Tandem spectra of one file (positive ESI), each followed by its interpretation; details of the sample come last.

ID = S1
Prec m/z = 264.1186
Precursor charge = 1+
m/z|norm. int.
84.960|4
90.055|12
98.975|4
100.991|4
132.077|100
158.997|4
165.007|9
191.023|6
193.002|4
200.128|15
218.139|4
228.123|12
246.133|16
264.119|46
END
The ion is C9H18N3O6+. Another ion of the same compound would help confirm this. Estimated probability 0.92. tR 20 s.
Peak formulas, by exact mass: 90.055: C3H8NO2+; 132.077: C4H10N3O2+; 264.119: C9H18N3O6+ (precursor)

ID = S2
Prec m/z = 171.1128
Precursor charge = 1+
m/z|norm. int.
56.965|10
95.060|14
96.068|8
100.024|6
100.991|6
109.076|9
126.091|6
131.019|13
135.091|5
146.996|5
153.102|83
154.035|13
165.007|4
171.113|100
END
Likely formula C8H14N2O2 ([M+H]+, ion C8H15N2O2+). Estimated probability 0.93. tR 20 s.
Structure candidates for C8H14N2O2 [M+H]+, most likely first: CC(O)C(O)Cc1cncn1C (in silico) (0.06); 1-(1-methylimidazol-2-yl)butane-2,3-diol, CC(O)C(O)Cc1nccn1C (0.05); other (0.89)
Peak formulas, by exact mass: 95.060: C5H7N2+ loss of C3H8O2; 109.076: C6H9N2+ loss of C2H6O2; 126.091: C7H12NO+ loss of CH3NO; 135.091: C8H11N2+ loss of 2 H2O; 153.102: C8H13N2O+ loss of H2O; 171.113: C8H15N2O2+ (precursor)

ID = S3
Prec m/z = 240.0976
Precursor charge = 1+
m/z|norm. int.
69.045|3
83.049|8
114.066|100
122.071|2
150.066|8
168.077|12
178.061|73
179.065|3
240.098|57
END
Tentative composition C10H14N3O4+. Estimated probability 0.67. tR 21 s.
Peak formulas, by exact mass: 83.049: C5H7O+; 114.066: C4H8N3O+; 150.066: C7H8N3O+ loss of C3H6O3; 168.077: C7H10N3O2+ loss of C3H4O2; 178.061: C8H8N3O2+ loss of C2H6O2; 240.098: C10H14N3O4+ (precursor)

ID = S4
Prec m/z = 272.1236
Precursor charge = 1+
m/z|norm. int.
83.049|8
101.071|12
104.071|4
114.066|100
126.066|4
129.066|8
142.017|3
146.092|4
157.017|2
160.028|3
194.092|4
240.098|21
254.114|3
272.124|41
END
The ion is C11H18N3O5+. Estimated probability 0.90. tR 22 s.
Peak formulas, by exact mass: 83.049: C5H7O+; 101.071: C4H9N2O+; 104.071: C4H10NO2+; 114.066: C4H8N3O+; 129.066: C5H9N2O2+; 240.098: C10H14N3O4+ loss of CH4O; 272.124: C11H18N3O5+ (precursor)

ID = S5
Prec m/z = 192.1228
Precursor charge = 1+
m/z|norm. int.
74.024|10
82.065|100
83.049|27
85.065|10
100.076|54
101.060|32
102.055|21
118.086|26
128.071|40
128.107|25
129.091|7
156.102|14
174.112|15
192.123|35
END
Likely formula C8H17NO4 ([M+H]+, ion C8H18NO4+). Estimated probability 0.96. tR 22 s.
Peak formulas, by exact mass: 74.024: C2H4NO2+; 82.065: C5H8N+; 83.049: C5H7O+; 85.065: C5H9O+; 100.076: C5H10NO+ loss of C3H8O3; 101.060: C5H9O2+ loss of C3H9NO2; 102.055: C4H8NO2+ loss of C4H10O2; 118.086: C5H12NO2+ loss of C3H6O2; 128.071: C6H10NO2+ loss of C2H8O2; 128.107: C7H14NO+ loss of CH2O2 + H2O; 129.091: C7H13O2+ loss of CH5NO2; 156.102: C8H14NO2+ loss of 2 H2O; 174.112: C8H16NO3+ loss of H2O; 192.123: C8H18NO4+ (precursor)

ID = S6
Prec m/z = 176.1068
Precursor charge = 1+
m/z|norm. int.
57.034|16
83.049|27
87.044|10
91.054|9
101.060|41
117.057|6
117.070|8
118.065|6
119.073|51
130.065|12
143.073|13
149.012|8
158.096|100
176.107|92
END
The ion is C11H14NO+. Estimated probability 0.96. tR 34 s.
Peak formulas, by exact mass: 57.034: C3H5O+; 83.049: C5H7O+ loss of C6H7N; 91.054: C7H7+ loss of C4H7NO; 117.070: C9H9+ loss of C2H5NO; 118.065: C8H8N+ loss of C3H6O; 119.073: C8H9N+•; 130.065: C9H8N+ loss of C2H6O; 143.073: C10H9N+•; 158.096: C11H12N+ loss of H2O; 176.107: C11H14NO+ (precursor)

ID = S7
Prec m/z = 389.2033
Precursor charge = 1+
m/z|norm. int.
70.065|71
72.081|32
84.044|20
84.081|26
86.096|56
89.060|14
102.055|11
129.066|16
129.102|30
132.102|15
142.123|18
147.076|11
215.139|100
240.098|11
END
Likely formula C16H28N4O7 ([M+H]+, ion C16H29N4O7+). Estimated probability 0.92. tR 37 s.
Peak formulas, by exact mass: 70.065: C4H8N+; 72.081: C4H10N+; 84.044: C4H6NO+; 84.081: C5H10N+; 86.096: C5H12N+; 89.060: C4H9O2+; 102.055: C4H8NO2+; 129.066: C5H9N2O2+; 129.102: C6H13N2O+; 132.102: C6H14NO2+; 142.123: C8H16NO+; 147.076: C5H11N2O3+; 215.139: C10H19N2O3+; 240.098: C10H14N3O4+

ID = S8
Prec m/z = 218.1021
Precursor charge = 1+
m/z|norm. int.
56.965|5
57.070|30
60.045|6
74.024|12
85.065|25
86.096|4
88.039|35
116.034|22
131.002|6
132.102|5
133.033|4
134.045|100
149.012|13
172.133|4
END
Likely formula C9H15NO5 ([M+H]+, ion C9H16NO5+). Estimated probability 0.96. tR 43 s.
Structure candidates for C9H15NO5 [M+H]+, most likely first: 2-(pentanoylamino)butanedioic acid, CCCCC(=O)NC(CC(=O)O)C(=O)O (in silico) (0.23); other (0.77)
Peak formulas, by exact mass: 57.070: C4H9+; 60.045: C2H6NO+; 74.024: C2H4NO2+; 85.065: C5H9O+; 86.096: C5H12N+; 88.039: C3H6NO2+; 116.034: C4H6NO3+; 132.102: C6H14NO2+ loss of C3H2O3; 134.045: C4H8NO4+ loss of C5H8O

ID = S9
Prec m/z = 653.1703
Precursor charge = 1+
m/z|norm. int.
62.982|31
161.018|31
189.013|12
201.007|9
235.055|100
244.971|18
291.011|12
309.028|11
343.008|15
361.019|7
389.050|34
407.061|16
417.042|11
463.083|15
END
Not annotated. tR 45 s.

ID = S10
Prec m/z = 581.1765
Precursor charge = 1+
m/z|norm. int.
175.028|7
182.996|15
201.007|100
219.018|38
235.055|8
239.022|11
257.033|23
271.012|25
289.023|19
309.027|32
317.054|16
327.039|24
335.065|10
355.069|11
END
Unassigned. tR 48 s.

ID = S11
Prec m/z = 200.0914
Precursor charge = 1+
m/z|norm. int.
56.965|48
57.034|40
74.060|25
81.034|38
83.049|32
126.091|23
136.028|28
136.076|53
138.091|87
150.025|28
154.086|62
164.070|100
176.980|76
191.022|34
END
The ion is C9H14NO4+. Estimated probability 0.99. tR 54 s.
Structure candidates for C9H13NO4 [M+H]+, most likely first: Anticapsin, NC(CC1CCC(=O)C2OC12)C(=O)O (0.14); other (0.86)
Peak formulas, by exact mass: 57.034: C3H5O+; 74.060: C3H8NO+; 81.034: C5H5O+; 83.049: C5H7O+; 126.091: C7H12NO+ loss of C2H2O3; 136.076: C8H10NO+ loss of CH2O2 + H2O; 138.091: C8H12NO+ loss of CH2O3; 154.086: C8H12NO2+ loss of CH2O2; 164.070: C9H10NO2+ loss of 2 H2O

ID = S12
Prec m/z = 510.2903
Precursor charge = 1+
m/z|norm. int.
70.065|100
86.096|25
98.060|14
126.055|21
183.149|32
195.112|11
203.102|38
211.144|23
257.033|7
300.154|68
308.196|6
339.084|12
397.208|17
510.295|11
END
Likely formula C24H39N5O7 ([M+H]+, ion C24H40N5O7+). Class: Polypeptides. Estimated probability 0.93. tR 58 s.
Peak formulas, by exact mass: 70.065: C4H8N+; 86.096: C5H12N+; 98.060: C5H8NO+; 126.055: C6H8NO2+; 183.149: C10H19N2O+; 195.112: C10H15N2O2+; 203.102: C8H15N2O4+; 211.144: C11H19N2O2+; 300.154: C13H22N3O5+; 308.196: C16H26N3O3+; 397.208: C18H29N4O6+; 510.295: C24H40N5O7+ (precursor)

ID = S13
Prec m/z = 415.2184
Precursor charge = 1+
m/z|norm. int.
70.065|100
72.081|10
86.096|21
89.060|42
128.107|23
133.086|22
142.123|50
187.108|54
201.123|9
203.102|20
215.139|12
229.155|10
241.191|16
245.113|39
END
Likely formula C18H30N4O7 ([M+H]+, ion C18H31N4O7+). Estimated probability 0.95. tR 63 s.
Peak formulas, by exact mass: 70.065: C4H8N+; 72.081: C4H10N+; 86.096: C5H12N+; 89.060: C4H9O2+; 128.107: C7H14NO+; 142.123: C8H16NO+; 187.108: C8H15N2O3+; 201.123: C9H17N2O3+; 203.102: C8H15N2O4+; 215.139: C10H19N2O3+; 229.155: C11H21N2O3+; 241.191: C13H25N2O2+; 245.113: C10H17N2O5+

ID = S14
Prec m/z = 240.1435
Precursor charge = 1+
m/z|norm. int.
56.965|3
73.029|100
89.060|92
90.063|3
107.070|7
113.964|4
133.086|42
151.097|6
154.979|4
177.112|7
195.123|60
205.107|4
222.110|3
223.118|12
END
The ion is C9H22NO6+. Estimated probability 1.00. tR 64 s.
Peak formulas, by exact mass: 73.029: C3H5O2+; 89.060: C4H9O2+; 107.070: C4H11O3+; 151.097: C6H15O4+ loss of C3H7NO2; 177.112: C8H17O4+ loss of CH5NO2; 195.123: C8H19O5+ loss of CH3NO; 223.118: C9H19O6+ loss of NH3

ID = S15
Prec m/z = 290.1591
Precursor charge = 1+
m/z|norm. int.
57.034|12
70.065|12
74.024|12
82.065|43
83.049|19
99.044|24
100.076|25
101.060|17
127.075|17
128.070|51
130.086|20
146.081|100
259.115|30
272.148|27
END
Likely formula C13H23NO6 ([M+H]+, ion C13H24NO6+). Estimated probability 0.85. tR 72 s.
Peak formulas, by exact mass: 57.034: C3H5O+; 70.065: C4H8N+; 74.024: C2H4NO2+; 82.065: C5H8N+; 83.049: C5H7O+; 99.044: C5H7O2+; 100.076: C5H10NO+; 101.060: C5H9O2+; 127.075: C7H11O2+; 128.070: C6H10NO2+; 130.086: C6H12NO2+; 146.081: C6H12NO3+; 272.148: C13H22NO5+ loss of H2O

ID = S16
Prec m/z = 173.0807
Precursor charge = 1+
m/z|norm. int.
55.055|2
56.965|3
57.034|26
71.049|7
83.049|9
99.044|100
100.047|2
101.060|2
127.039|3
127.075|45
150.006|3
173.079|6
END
Tentative composition C8H13O4+. Another ion of the same compound would help confirm this. Estimated probability 0.57. tR 72 s.
Peak formulas, by exact mass: 57.034: C3H5O+; 71.049: C4H7O+; 83.049: C5H7O+ loss of C3H6O3; 99.044: C5H7O2+ loss of C3H6O2; 127.075: C7H11O2+ loss of CH2O2

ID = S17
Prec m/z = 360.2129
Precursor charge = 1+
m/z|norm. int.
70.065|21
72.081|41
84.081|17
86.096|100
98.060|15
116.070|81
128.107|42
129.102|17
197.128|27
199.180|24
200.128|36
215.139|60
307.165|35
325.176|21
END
Likely formula C16H29N3O6 ([M+H]+, ion C16H30N3O6+). Estimated probability 0.94. tR 73 s.
Peak formulas, by exact mass: 70.065: C4H8N+; 72.081: C4H10N+; 84.081: C5H10N+; 86.096: C5H12N+; 98.060: C5H8NO+; 116.070: C5H10NO2+; 128.107: C7H14NO+; 129.102: C6H13N2O+; 197.128: C10H17N2O2+; 199.180: C11H23N2O+; 200.128: C10H18NO3+; 215.139: C10H19N2O3+; 307.165: C16H23N2O4+ loss of 2 H2O + NH3; 325.176: C16H25N2O5+ loss of H2O + NH3

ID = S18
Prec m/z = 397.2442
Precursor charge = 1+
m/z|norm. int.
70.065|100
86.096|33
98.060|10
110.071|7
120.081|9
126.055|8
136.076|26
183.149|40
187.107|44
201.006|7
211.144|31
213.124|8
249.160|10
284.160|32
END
Likely formula C19H32N4O5 ([M+H]+, ion C19H33N4O5+). Estimated probability 0.98. tR 73 s.
Structure candidates for C19H32N4O5 [M+H]+, most likely first: CC(C)CC(N)C(=O)N1CCCC1C(=O)N1CCCC1C(=O)NC(C)C(=O)O (in silico) (0.07); CCC(C)C(N)C(=O)N1CCCC1C(=O)N1CCCC1C(=O)NC(C)C(=O)O (in silico) (0.07); other (0.86)
Peak formulas, by exact mass: 70.065: C4H8N+; 86.096: C5H12N+; 98.060: C5H8NO+; 110.071: C5H8N3+; 120.081: C8H10N+; 126.055: C6H8NO2+; 136.076: C8H10NO+; 183.149: C10H19N2O+; 187.107: C8H15N2O3+; 211.144: C11H19N2O2+; 213.124: C10H17N2O3+; 249.160: C14H21N2O2+; 284.160: C13H22N3O4+

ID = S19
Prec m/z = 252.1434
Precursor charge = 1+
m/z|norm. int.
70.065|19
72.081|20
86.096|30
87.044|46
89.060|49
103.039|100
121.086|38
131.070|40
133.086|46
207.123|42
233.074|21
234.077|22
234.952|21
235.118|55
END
The ion is C10H22NO6+. Estimated probability 0.97. tR 79 s.
Peak formulas, by exact mass: 87.044: C4H7O2+; 89.060: C4H9O2+; 103.039: C4H7O3+; 121.086: C5H13O3+; 131.070: C6H11O3+; 207.123: C9H19O5+ loss of CH3NO; 235.118: C10H19O6+ loss of NH3

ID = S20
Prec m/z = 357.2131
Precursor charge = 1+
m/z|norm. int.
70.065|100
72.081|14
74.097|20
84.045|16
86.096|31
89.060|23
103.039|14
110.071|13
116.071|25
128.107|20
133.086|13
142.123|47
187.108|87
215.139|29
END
Likely formula C16H28N4O5 ([M+H]+, ion C16H29N4O5+). Estimated probability 0.96. tR 79 s.
Peak formulas, by exact mass: 70.065: C4H8N+; 72.081: C4H10N+; 74.097: C4H12N+; 84.045: C4H6NO+; 86.096: C5H12N+; 89.060: C4H9O2+; 103.039: C4H7O3+; 110.071: C5H8N3+; 116.071: C5H10NO2+; 128.107: C7H14NO+; 142.123: C8H16NO+; 187.108: C8H15N2O3+; 215.139: C10H19N2O3+

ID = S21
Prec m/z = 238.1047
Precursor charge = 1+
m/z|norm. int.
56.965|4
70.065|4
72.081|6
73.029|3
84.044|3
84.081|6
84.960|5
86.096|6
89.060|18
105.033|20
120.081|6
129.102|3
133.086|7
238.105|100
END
The ion is C10H17NNaO4+. Another ion of the same compound would help confirm this. Estimated probability 0.95. tR 80 s.
Peak formulas, by exact mass: 70.065: C4H8N+; 72.081: C4H10N+; 73.029: C3H5O2+; 84.044: C4H6NO+; 84.081: C5H10N+; 86.096: C5H12N+; 89.060: C4H9O2+; 105.033: C7H5O+; 120.081: C8H10N+; 238.105: C10H17NNaO4+ (precursor)

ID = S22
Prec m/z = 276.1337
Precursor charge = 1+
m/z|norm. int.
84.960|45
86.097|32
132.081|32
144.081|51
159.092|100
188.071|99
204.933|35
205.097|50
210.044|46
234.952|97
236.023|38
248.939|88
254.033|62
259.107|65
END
Likely formula C14H17N3O3 ([M+H]+, ion C14H18N3O3+). Estimated probability 0.91. tR 81 s.
Structure candidates for C14H17N3O3 [M+H]+, most likely first: Alanyl-tryptophan, CC(N)C(=O)NC(Cc1c[nH]c2ccccc12)C(=O)O (0.31); tryptophylalanine, CC(NC(=O)C(N)Cc1c[nH]c2ccccc12)C(=O)O (0.25); CC(N)C(=O)NC(Cc1cc2ccccc2[nH]1)C(=O)O (0.03); other (0.41)
Peak formulas, by exact mass: 86.097: C5H12N+; 132.081: C9H10N+; 144.081: C10H10N+; 159.092: C10H11N2+; 188.071: C11H10NO2+ loss of C3H8N2O; 205.097: C11H13N2O2+ loss of C3H5NO; 259.107: C14H15N2O3+ loss of NH3

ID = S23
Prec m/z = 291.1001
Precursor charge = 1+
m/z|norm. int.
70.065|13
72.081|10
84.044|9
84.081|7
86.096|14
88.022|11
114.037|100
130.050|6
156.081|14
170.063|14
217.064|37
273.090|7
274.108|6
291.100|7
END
Likely formula C11H18N2O5S ([M+H]+, ion C11H19N2O5S+). Class: Carboxylic acids and derivatives. Estimated probability 0.95. tR 131 s.
Peak formulas, by exact mass: 70.065: C4H8N+; 72.081: C4H10N+; 84.044: C4H6NO+; 84.081: C5H10N+; 86.096: C5H12N+; 88.022: C3H6NS+; 114.037: C5H8NS+; 130.050: C5H8NO3+; 156.081: C11H10N+; 170.063: C8H12NOS+; 217.064: C8H13N2O3S+ loss of C3H6O2; 273.090: C11H17N2O4S+ loss of H2O; 291.100: C11H19N2O5S+ (precursor)

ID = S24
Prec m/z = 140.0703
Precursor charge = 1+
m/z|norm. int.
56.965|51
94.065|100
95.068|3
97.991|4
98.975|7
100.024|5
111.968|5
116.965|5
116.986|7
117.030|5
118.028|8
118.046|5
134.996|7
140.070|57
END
Likely formula C7H9NO2 ([M+H]+, ion C7H10NO2+). Estimated probability 0.94. tR 134 s.
Peak formulas, by exact mass: 94.065: C6H8N+ loss of CH2O2; 140.070: C7H10NO2+ (precursor)

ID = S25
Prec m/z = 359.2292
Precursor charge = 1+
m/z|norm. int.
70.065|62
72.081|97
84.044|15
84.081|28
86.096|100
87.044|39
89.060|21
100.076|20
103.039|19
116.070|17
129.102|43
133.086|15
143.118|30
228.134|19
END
Likely formula C16H30N4O5 ([M+H]+, ion C16H31N4O5+). Estimated probability 0.90. tR 140 s.
Peak formulas, by exact mass: 70.065: C4H8N+; 72.081: C4H10N+; 84.044: C4H6NO+; 84.081: C5H10N+; 86.096: C5H12N+; 87.044: C4H7O2+; 89.060: C4H9O2+; 100.076: C5H10NO+; 103.039: C4H7O3+; 116.070: C5H10NO2+; 129.102: C6H13N2O+; 143.118: C7H15N2O+; 228.134: C10H18N3O3+

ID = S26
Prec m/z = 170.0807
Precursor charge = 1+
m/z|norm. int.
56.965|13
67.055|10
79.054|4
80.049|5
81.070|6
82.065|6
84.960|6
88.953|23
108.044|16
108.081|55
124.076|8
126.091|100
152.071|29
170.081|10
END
The ion is C8H12NO3+. Possibly formed in the source. Estimated probability 1.00. tR 145 s.
Peak formulas, by exact mass: 67.055: C5H7+; 79.054: C6H7+ loss of C2H5NO3; 80.049: C5H6N+ loss of C3H6O3; 81.070: C6H9+ loss of C2H3NO3; 82.065: C5H8N+ loss of C3H4O3; 108.044: C6H6NO+ loss of C2H6O2; 108.081: C7H10N+ loss of CH2O3; 124.076: C7H10NO+ loss of CH2O2; 126.091: C7H12NO+ loss of CO2; 152.071: C8H10NO2+ loss of H2O; 170.081: C8H12NO3+ (precursor)

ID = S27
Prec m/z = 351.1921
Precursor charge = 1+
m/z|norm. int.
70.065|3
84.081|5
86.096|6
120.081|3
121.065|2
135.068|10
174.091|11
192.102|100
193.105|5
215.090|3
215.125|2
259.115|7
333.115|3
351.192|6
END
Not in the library, but it fragments like H-Tyr-Leu-OH (CC(C)CC(NC(=O)C(N)Cc1ccc(O)cc1)C(=O)O) offset by +56.0262 = +C3H4O. 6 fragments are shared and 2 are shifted. Formula C18H26N2O5, [M+H]+. The formula is firmer than the structure. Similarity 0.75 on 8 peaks. tR 148 s.
Peak formulas, by exact mass: 70.065: C4H8N+; 84.081: C5H10N+; 86.096: C5H12N+; 120.081: C8H10N+; 121.065: C8H9O+; 192.102: C11H14NO2+; 351.192: C18H27N2O5+ (precursor)

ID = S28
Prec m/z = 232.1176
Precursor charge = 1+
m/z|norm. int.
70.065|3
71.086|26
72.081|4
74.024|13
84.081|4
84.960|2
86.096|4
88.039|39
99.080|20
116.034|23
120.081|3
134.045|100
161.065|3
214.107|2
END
Neutral formula C10H17NO5 ([M+H]+); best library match Asp-C6:0, SMILES CCCCCC(=O)NC(CC(=O)O)C(=O)O. tR 150 s.
Peak formulas, by exact mass: 70.065: C4H8N+; 71.086: C5H11+; 72.081: C4H10N+; 74.024: C2H4NO2+; 84.081: C5H10N+; 86.096: C5H12N+; 88.039: C3H6NO2+; 99.080: C6H11O+; 116.034: C4H6NO3+; 120.081: C8H10N+; 134.045: C4H8NO4+ loss of C6H10O; 214.107: C10H16NO4+ loss of H2O

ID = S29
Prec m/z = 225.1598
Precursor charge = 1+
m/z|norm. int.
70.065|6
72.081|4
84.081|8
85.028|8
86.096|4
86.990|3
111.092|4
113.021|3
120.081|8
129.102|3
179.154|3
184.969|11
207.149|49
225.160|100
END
Tentative composition C12H21N2O2+. Estimated probability 0.86. tR 153 s.
Peak formulas, by exact mass: 70.065: C4H8N+; 72.081: C4H10N+; 84.081: C5H10N+; 85.028: C4H5O2+; 86.096: C5H12N+; 111.092: C6H11N2+; 120.081: C8H10N+; 129.102: C6H13N2O+ loss of C6H8O; 179.154: C11H19N2+ loss of CH2O2; 207.149: C12H19N2O+ loss of H2O; 225.160: C12H21N2O2+ (precursor)

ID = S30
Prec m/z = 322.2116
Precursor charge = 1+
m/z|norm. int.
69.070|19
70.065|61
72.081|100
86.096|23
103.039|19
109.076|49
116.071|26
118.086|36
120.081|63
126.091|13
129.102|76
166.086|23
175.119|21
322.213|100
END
Tentative composition C17H28N3O3+. Estimated probability 0.63. tR 155 s.
Peak formulas, by exact mass: 69.070: C5H9+; 70.065: C4H8N+; 72.081: C4H10N+; 86.096: C5H12N+; 103.039: C4H7O3+; 109.076: C6H9N2+; 116.071: C5H10NO2+; 118.086: C5H12NO2+; 120.081: C8H10N+; 126.091: C7H12NO+; 129.102: C6H13N2O+; 166.086: C9H12NO2+; 322.213: C17H28N3O3+ (precursor)

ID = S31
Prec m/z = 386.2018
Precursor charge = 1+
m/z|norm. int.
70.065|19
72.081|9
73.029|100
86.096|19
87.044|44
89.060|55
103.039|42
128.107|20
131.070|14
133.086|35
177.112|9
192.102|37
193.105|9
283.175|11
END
The ion is C15H32NO10+. Estimated probability 0.94. tR 160 s.
Peak formulas, by exact mass: 73.029: C3H5O2+; 87.044: C4H7O2+; 89.060: C4H9O2+; 103.039: C4H7O3+; 131.070: C6H11O3+; 177.112: C8H17O4+; 192.102: C11H14NO2+; 283.175: C12H27O7+

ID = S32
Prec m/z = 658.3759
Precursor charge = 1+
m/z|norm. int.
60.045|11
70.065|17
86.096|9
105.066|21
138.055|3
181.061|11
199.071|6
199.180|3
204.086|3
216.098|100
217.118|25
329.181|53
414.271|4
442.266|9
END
Likely formula C29H51N7O10 ([M+H]+, ion C29H52N7O10+). Class: Polypeptides. Estimated probability 0.97. tR 168 s.
Peak formulas, by exact mass: 60.045: C2H6NO+; 70.065: C4H8N+; 86.096: C5H12N+; 105.066: C3H9N2O2+; 181.061: C8H9N2O3+; 199.071: C8H11N2O4+; 216.098: C8H14N3O4+

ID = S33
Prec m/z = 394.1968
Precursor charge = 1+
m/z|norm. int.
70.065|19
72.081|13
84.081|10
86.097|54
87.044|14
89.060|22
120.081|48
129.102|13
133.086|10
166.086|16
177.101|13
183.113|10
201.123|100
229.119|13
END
Likely formula C19H27N3O6 ([M+H]+, ion C19H28N3O6+). Estimated probability 0.94. tR 188 s.
Structure candidates for C19H27N3O6 [M+H]+, most likely first: Asp-Ile-Phe, CCC(C)C(NC(=O)C(N)CC(=O)O)C(=O)NC(Cc1ccccc1)C(=O)O (0.52); Asp-Leu-Phe, CC(C)CC(NC(=O)C(N)CC(=O)O)C(=O)NC(Cc1ccccc1)C(=O)O (0.07); other (0.41)
Peak formulas, by exact mass: 70.065: C4H8N+; 72.081: C4H10N+; 84.081: C5H10N+; 86.097: C5H12N+; 87.044: C4H7O2+; 89.060: C4H9O2+; 120.081: C8H10N+; 129.102: C6H13N2O+; 166.086: C9H12NO2+; 177.101: C10H13N2O+; 183.113: C9H15N2O2+; 201.123: C9H17N2O3+; 229.119: C10H17N2O4+

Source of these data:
Source: Homo sapiens
Mass spectrometer: Q Exactive
Study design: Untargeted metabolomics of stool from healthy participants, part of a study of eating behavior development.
Extract: ethanol-water (9:1)
Method: C18 RP-UHPLC, Q Exactive, positive mode
Material: stool
Clinical group: healthy
Title: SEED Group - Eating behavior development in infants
